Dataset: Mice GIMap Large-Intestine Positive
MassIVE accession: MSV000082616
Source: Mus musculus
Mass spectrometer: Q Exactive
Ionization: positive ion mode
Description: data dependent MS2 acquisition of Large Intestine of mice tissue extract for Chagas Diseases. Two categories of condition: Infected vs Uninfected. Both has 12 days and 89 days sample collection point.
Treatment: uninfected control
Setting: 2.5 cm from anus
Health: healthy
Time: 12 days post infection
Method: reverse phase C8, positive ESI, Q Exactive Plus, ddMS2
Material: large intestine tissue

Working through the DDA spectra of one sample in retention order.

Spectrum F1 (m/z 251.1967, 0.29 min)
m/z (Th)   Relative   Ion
102.0914   29         C5H12NO+
114.8931   17
134.1176   100        C6H16NO2+
ID: Ion formula C11H27N2O4+; adduct and structure open. Likely class: Carboxylic acids and derivatives. (p = 0.96).
Ranked candidates for C11H23NO4 [M+NH4]+: 0.31 tert-butyl N,N-bis(2-methoxyethyl)carbamate, COCCN(CCOC)C(=O)OC(C)(C)C; 0.69 not listed

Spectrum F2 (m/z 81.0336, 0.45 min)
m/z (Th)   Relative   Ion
51.0233    4          C4H3+ loss of CH2O
53.0390    76         C4H5+ loss of CO
54.0342    2
56.9651    7
62.9902    21
65.0387    2
79.0543    46
81.0336    100        C5H5O+ (precursor)
ID: Ion formula C5H5O+; adduct and structure open. (p = 0.97)

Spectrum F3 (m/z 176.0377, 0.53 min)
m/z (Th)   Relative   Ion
58.9953    38         C2H3S+
70.0652    10         C4H8N+
72.0445    8          C3H6NO+
84.0444    100        C4H6NO+ loss of C2H4O2S
85.0107    7          C4H5S+ loss of C2H5NO3
86.0059    44         C3H4NS+ loss of C3H6O3
86.9900    17         C3H3OS+ loss of C3H7NO2
102.0373   9          C4H8NS+ loss of C2H2O3
105.0006   20         C3H5O2S+ loss of C3H5NO
112.0216   44         C5H6NS+ loss of CH2O2 + H2O
116.0706   5          C5H10NO2+ loss of COS
130.0322   80         C5H8NOS+ loss of CH2O2
130.0650   9
131.0164   6          C5H7O2S+ loss of CH3NO
132.0115   7          C4H6NO2S+ loss of C2H4O
148.0427   23         C5H10NO2S+ loss of CO
158.0272   7          C6H8NO2S+ loss of H2O
176.0377   77         C6H10NO3S+ (precursor)
ID: Ion formula C6H10NO3S+; adduct and structure open. Likely class: Carboxylic acids and derivatives. (p = 0.99).
Ranked candidates: 0.13 2-acetyl-1,3-thiazolidine-4-carboxylic acid, CC(=O)C1NC(C(=O)O)CS1 as [M+H]+; 0.03 Lactoylcysteine, CC(O)C(=O)NC(CS)C(=O)O as [M+H-H2O]+; 0.84 not listed

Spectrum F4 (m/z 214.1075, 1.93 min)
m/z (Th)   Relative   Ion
55.0545    52         C4H7+
55.9346    54
57.0701    66         C4H9+
61.0106    71
70.0654    100        C4H8N+
72.0808    63         C4H10N+
79.0210    55
84.0442    58         C4H6NO+
84.0808    61         C5H10N+
95.0857    62         C7H11+
112.0756   49         C6H10NO+
144.9784   49
160.9481   71
168.1022   75         C9H14NO2+ loss of CH2O2
169.0972   80
170.0013   50
191.1466   72
214.1072   82         C10H16NO4+ (precursor)
ID: Ion formula C10H16NO4+; adduct and structure open. (p = 0.97).
Ranked candidates for C10H15NO4 [M+H]+: 0.18 kainic acid, C=C(C)C1CNC(C(=O)O)C1CC(=O)O; 0.82 not listed

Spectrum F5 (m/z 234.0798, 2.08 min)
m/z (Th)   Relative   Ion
56.0499    23         C3H6N+
58.9953    22         C2H3S+
70.0653    26         C4H8N+
72.0809    11         C4H10N+
84.0809    9          C5H10N+
85.0107    40         C4H5S+
86.0964    9          C5H12N+
86.9900    9          C3H3OS+
97.0108    10         C5H5S+
98.0602    26         C5H8NO+
101.0056   9          C4H5OS+
103.0213   17         C4H7OS+
111.0264   12         C6H7S+
113.0057   38         C5H5OS+
145.0319   90         C6H9O2S+ loss of C3H7NO2
156.0479   100        C7H10NOS+ loss of C2H6O3
217.0532   36         C9H13O4S+ loss of NH3
234.0795   97         C9H16NO4S+ (precursor)
ID: Ion formula C9H16NO4S+; adduct and structure open. Likely class: Carboxylic acids and derivatives. (p = 0.98)

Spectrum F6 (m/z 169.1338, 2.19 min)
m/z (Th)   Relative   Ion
67.0544    7          C5H7+
70.0652    17         C4H8N+ loss of C5H9NO
79.0543    4          C6H7+ loss of C3H10N2O
81.0700    8          C6H9+ loss of C3H8N2O
95.0855    6          C7H11+ loss of C2H6N2O
96.0808    10         C6H10N+ loss of C3H7NO
98.0601    6          C5H8NO+ loss of C4H9N
107.0856   7          C8H11+ loss of CH6N2O
109.0647   4          C7H9O+ loss of C2H8N2
109.1012   4          C8H13+ loss of CH4N2O
123.0677   5
123.0804   6          C8H11O+ loss of CH6N2
124.0758   22         C7H10NO+ loss of C2H7N
124.1121   13         C8H14N+ loss of CH3NO
134.0965   5          C9H12N+ loss of H2O + NH3
141.0546   4
152.1070   91         C9H14NO+ loss of NH3
169.1336   100        C9H17N2O+ (precursor)
ID: Tentative composition C9H17N2O+. (p = 0.83)

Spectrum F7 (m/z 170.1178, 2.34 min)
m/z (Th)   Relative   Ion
55.0546    77         C4H7+
56.9652    30
57.0702    84         C4H9+
67.0544    34         C5H7+
79.0544    50         C6H7+ loss of C3H9NO2
83.0856    61         C6H11+ loss of C3H5NO2
92.0495    74         C6H6N+ loss of C3H10O2
93.0574    100        C6H7N+•
97.1013    82         C7H13+ loss of C2H3NO2
107.0856   80         C8H11+ loss of CH5NO2
124.0756   31         C7H10NO+ loss of C2H6O
124.1122   44         C8H14N+ loss of CH2O2
125.0962   69         C8H13O+ loss of CH3NO
128.9509   63
131.0016   55
142.1228   32         C8H16NO+ loss of CO
149.0122   68
170.1172   68         C9H16NO2+ (precursor)
ID: Ion formula C9H16NO2+; adduct and structure open. (p = 1.00)

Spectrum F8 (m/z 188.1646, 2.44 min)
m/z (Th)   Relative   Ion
55.0546    26         C4H7+
69.0700    100        C5H9+
72.0809    20
72.9372    26
81.0700    23         C6H9+
83.0855    21         C6H11+
93.0699    24         C7H9+ loss of C3H13NO2
95.0856    24         C7H11+ loss of C3H11NO2
97.0650    23         C6H9O+ loss of C4H13NO
107.0856   28         C8H11+ loss of C2H11NO2
113.9639   33
116.9634   25
118.0652   37
135.1169   67         C10H15+ loss of 2 H2O + NH3
146.0602   67
153.1276   52         C10H17O+ loss of H2O + NH3
164.9846   71
170.1540   17         C10H20NO+ loss of H2O
ID: Ion formula C10H22NO2+; adduct and structure open. (p = 1.00)

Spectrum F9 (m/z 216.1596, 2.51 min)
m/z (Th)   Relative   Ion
55.0545    10         C4H7+
67.0545    12         C5H7+
69.0700    29         C5H9+
72.0808    13         C4H10N+
79.0543    12         C6H7+
81.0699    13         C6H9+
92.9002    22
93.0700    19         C7H9+
107.0857   15         C8H11+
133.9270   43
135.1169   29         C10H15+ loss of CH7NO3
151.9377   32
152.1434   20         C10H18N+ loss of CH2O2 + H2O
153.1274   11         C10H17O+ loss of CH5NO2
174.9534   16
180.1385   14         C11H18NO+ loss of 2 H2O
198.1491   100        C11H20NO2+ loss of H2O
199.0460   12
ID: C11H22NO3+; most likely C11H21NO3 as [M+H]+. No structure assigned. (p = 0.91)

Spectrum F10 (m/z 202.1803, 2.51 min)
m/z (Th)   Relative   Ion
55.0546    45         C4H7+
57.0702    31         C4H9+
67.0544    17         C5H7+
69.0700    85         C5H9+
72.0809    17         C4H10N+
81.0700    29         C6H9+
83.0856    73         C6H11+
93.0699    34         C7H9+
95.0856    21         C7H11+
97.0649    26         C6H9O+
97.1013    15         C7H13+
107.0857   29         C8H11+ loss of C3H13NO2
111.0806   22         C7H11O+ loss of C4H13NO
121.1012   19         C9H13+ loss of C2H11NO2
142.1591   54         C9H20N+ loss of C2H4O2
149.1326   100        C11H17+ loss of 2 H2O + NH3
167.1432   57         C11H19O+ loss of H2O + NH3
184.1699   29         C11H22NO+ loss of H2O
ID: Ion formula C11H24NO2+; adduct and structure open. (p = 1.00)

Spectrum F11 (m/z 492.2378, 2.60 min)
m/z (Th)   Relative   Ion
55.0182    13         C3H3O+
57.0702    73         C4H9+
71.0857    100        C5H11+
84.0445    21         C4H6NO+
85.0107    24         C4H5S+
105.0006   34         C3H5O2S+
113.0056   24         C5H5OS+
113.1327   13         C8H17+
116.0165   28         C4H6NOS+
130.0323   46         C5H8NOS+
144.0116   16         C5H6NO2S+
216.0329   17         C8H10NO4S+
217.1257   13         C11H21O2S+
234.0432   15         C8H12NO5S+
260.1682   36         C13H26NO2S+
346.1688   37         C16H28NO5S+
363.1951   88         C16H31N2O5S+
417.2053   34         C19H33N2O6S+ loss of C2H5NO2
ID: C21H38N3O8S+; most likely C21H37N3O8S as [M+H]+. No structure assigned. Likely class: Carboxylic acids and derivatives. (p = 0.97).
Ranked candidates for C21H37N3O8S [M+H]+: 0.13 CCCCC(CC)COC(=O)CCSCC(NC(=O)CCC(N)C(=O)O)C(=O)NCC(=O)O (in silico); 0.04 CCCCCCCCOC(=O)CCSCC(NC(=O)CCC(N)C(=O)O)C(=O)NCC(=O)O (in silico); 0.83 not listed

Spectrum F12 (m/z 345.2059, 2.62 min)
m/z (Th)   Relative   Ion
81.0700    7          C6H9+
91.0543    5          C7H7+
93.0700    7          C7H9+
95.0493    5          C6H7O+
95.0855    6          C7H11+
105.0700   8          C8H9+
107.0856   6          C8H11+
119.0857   6          C9H11+
121.0649   34         C8H9O+
131.0858   6          C10H11+
135.0806   5          C9H11O+
145.1013   6          C11H13+
147.0806   7          C10H11O+
163.1119   7          C11H15O+
242.1667   8          C17H22O+•
301.1802   12         C19H25O3+ loss of C2H4O
327.1957   4          C21H27O3+ loss of H2O
345.2060   100        C21H29O4+ (precursor)
ID: Ion formula C21H29O4+; adduct and structure open. Likely class: Steroids and steroid derivatives. (p = 1.00).
Ranked candidates: 0.41 21-hydroxypregn-4-ene-3,11,20-trione, CC12CCC(=O)C=C1CCC1C2C(=O)CC2(C)C(C(=O)CO)CCC12 as [M+H]+; 0.07 COC(=O)C1CCC2C3CCC4=CC(=O)CCC4(C)C3C(=O)CC12C as [M+H]+; 0.05 18-Deoxyaldosterone, CC12CCC(=O)C=C1CCC1C2C2CC3(CO2)C(C(=O)CO)CCC13 as [M+H]+; 0.03 O=C1C=C2CCC3C(CCC4(CO)C(C(=O)CO)CCC34)C2(CO)CC1 as [M+H-H2O]+; 0.03 Formebolone, CC12C=C(C=O)C(=O)C=C1CCC1C2C(O)CC2(C)C1CCC2(C)O as [M+H]+; 0.41 not listed

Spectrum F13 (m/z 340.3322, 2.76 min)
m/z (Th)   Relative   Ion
55.0546    5          C4H7+
58.0655    7          C3H8N+
69.0700    6          C5H9+
70.0653    3          C4H8N+
72.0809    30         C4H10N+
81.0700    6          C6H9+
83.0857    4          C6H11+
84.0809    16         C5H10N+
93.0698    3          C7H9+
95.0855    9          C7H11+
109.1012   3          C8H13+
112.1121   19         C7H14N+
177.0120   4
203.0275   10
252.2326   19         C16H30NO+ loss of C4H12N2
266.2479   16         C17H32NO+ loss of C3H10N2
323.3059   24         C20H39N2O+ loss of NH3
340.3318   100        C20H42N3O+ (precursor)
ID: C20H42N3O+; most likely C20H41N3O as [M+H]+. No structure assigned. Likely class: Carboximidic acids and derivatives. (p = 0.96)

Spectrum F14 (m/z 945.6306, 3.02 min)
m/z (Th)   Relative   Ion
67.0544    9          C5H7+
69.0700    6          C5H9+
71.0856    9          C5H11+
81.0699    10         C6H9+
83.0856    6          C6H11+
84.0808    7          C5H10N+
85.1012    6          C6H13+
95.0855    12         C7H11+
98.9842    11         H4O4P+
109.1012   6          C8H13+
155.0103   7          C3H8O5P+
292.2999   31         C20H38N+
310.3105   30         C20H40NO+
341.3049   100        C21H41O3+
421.2714   7
446.3028   11         C23H45NO5P+
464.3134   98         C23H47NO6P+
482.3239   49         C23H49NO7P+
ID: Ion formula C46H95N2O13P2+; adduct and structure open. This ion alone may not settle the call. (p = 0.94)

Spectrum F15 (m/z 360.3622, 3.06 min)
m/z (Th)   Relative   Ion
58.0655    37         C3H8N+
91.0543    98         C7H7+
119.0856   4
268.3001   22         C18H38N+ loss of C7H8
360.3627   100        C25H46N+ (precursor)
ID: Cetalkonium, C25H46N, [M]+, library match (level 2). SMILES CCCCCCCCCCCCCCCC[N+](C)(C)Cc1ccccc1 The spectrum does not place double bonds or branches.

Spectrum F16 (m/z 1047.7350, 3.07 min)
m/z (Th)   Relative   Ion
86.0962    52         C5H12N+
98.9839    5          H4O4P+
104.1067   100        C5H14NO+
124.9995   31         C2H6O4P+
184.0728   98         C5H15NO4P+
506.3593   6          C26H53NO6P+
524.3696   63
1047.7321  5          C52H109N2O14P2+ (precursor)
ID: Ion formula C52H109N2O14P2+; adduct and structure open. (p = 0.99)

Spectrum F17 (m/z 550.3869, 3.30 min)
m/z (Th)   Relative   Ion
55.0546    4          C4H7+
60.0811    17         C3H10N+
62.0603    5          C2H8NO+
67.0543    3
69.0700    5          C5H9+
71.0730    7
81.0699    4
83.0856    4
86.0964    55         C5H12N+
95.0856    4
97.1012    2
98.9842    7          H4O4P+
104.1070   99         C5H14NO+
124.9999   32         C2H6O4P+
184.0734   100        C5H15NO4P+
409.3673   8          C26H49O3+
532.3749   7          C28H55NO6P+ loss of H2O
550.3859   30         C28H57NO7P+ (precursor)
ID: Ion formula C28H57NO7P+; adduct and structure open. (p = 1.00)

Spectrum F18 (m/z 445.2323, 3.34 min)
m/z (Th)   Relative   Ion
55.0546    4          C4H7+
57.0338    2          C3H5O+
57.0703    2          C4H9+
67.0544    4          C5H7+
69.0700    7          C5H9+
79.0543    2          C6H7+
81.0700    4          C6H9+
83.0856    3          C6H11+
93.0700    2          C7H9+
95.0856    4          C7H11+
97.1013    2          C7H13+
121.1012   2          C9H13+
134.9819   18         CH5NaO4P+
209.0184   2          C4H11NaO6P+
311.2580   10         C19H35O3+
351.2504   2          C19H36NaO4+ loss of CH3O3P
427.2200   2
445.2325   100        C20H39NaO7P+ (precursor)
ID: C20H39NaO7P+; most likely C20H39O7P as [M+Na]+. No structure assigned. Likely class: Glycerophospholipids. (p = 0.93).
Ranked candidates for C20H39O7P [M+Na]+: 0.17 CCCCCCC=CCCCCCCCC(=O)OCC(O)COP(=O)(O)OC (in silico); 0.83 not listed

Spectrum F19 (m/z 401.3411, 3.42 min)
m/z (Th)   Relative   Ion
55.0546    4          C4H7+
57.0702    4          C4H9+
67.0543    6          C5H7+
69.0700    7          C5H9+
81.0699    22         C6H9+
83.0855    4          C6H11+
93.0699    6          C7H9+
95.0855    23         C7H11+
105.0700   5          C8H9+
107.0855   6          C8H11+
109.1012   8          C8H13+
135.1168   4          C10H15+
157.1011   5          C12H13+
159.1169   5          C12H15+
175.1118   7          C12H15O+
365.3200   4
383.3308   7          C27H43O+ loss of H2O
401.3412   100        C27H45O2+ (precursor)
ID: Putatively 7-Oxocholesterol (C27H44O2, [M+H]+): CC(C)CCCC(C)C1CCC2C3C(=O)C=C4CC(O)CCC4(C)C3CCC12C. Belongs to Lipids and lipid-like molecules / Steroids and steroid derivatives.

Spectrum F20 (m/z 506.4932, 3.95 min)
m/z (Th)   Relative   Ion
55.0546    3
56.0499    6          C3H6N+
57.0702    4          C4H9+
67.0544    6          C5H7+
69.0701    3
79.0543    5          C6H7+
81.0700    6          C6H9+
82.0652    28         C5H8N+
93.0700    5          C7H9+
95.0856    5          C7H11+
96.0808    7          C6H10N+
238.2530   8          C16H32N+
250.2531   100        C17H32N+
252.2684   4
264.2688   49         C18H34N+
268.2635   10         C17H34NO+
282.2792   5          C18H36NO+
506.4937   12         C33H64NO2+ (precursor)
ID: Ion formula C33H64NO2+; adduct and structure open. (p = 1.00)

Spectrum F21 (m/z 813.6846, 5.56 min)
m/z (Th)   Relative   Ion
60.0811    6          C3H10N+
71.0731    4
86.0965    33         C5H12N+
98.9843    4
104.1071   2
125.0000   24         C2H6O4P+
146.9819   2
184.0736   100        C5H15NO4P+
ID: Lipid SM 42:2;O2 (C47H93N2O6P, [M+H]+); chains and positions are not fixed. (p = 1.00)

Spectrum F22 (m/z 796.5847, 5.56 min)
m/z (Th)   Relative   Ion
57.0703    2
60.0811    7          C3H10N+
67.0545    2
71.0731    5
81.0700    2
86.0965    37         C5H12N+
91.0545    2
98.9842    4
125.0000   21         C2H6O4P+
146.9819   2
184.0736   100        C5H15NO4P+
655.5645   3
ID: Tentative composition C45H83NO8P+.
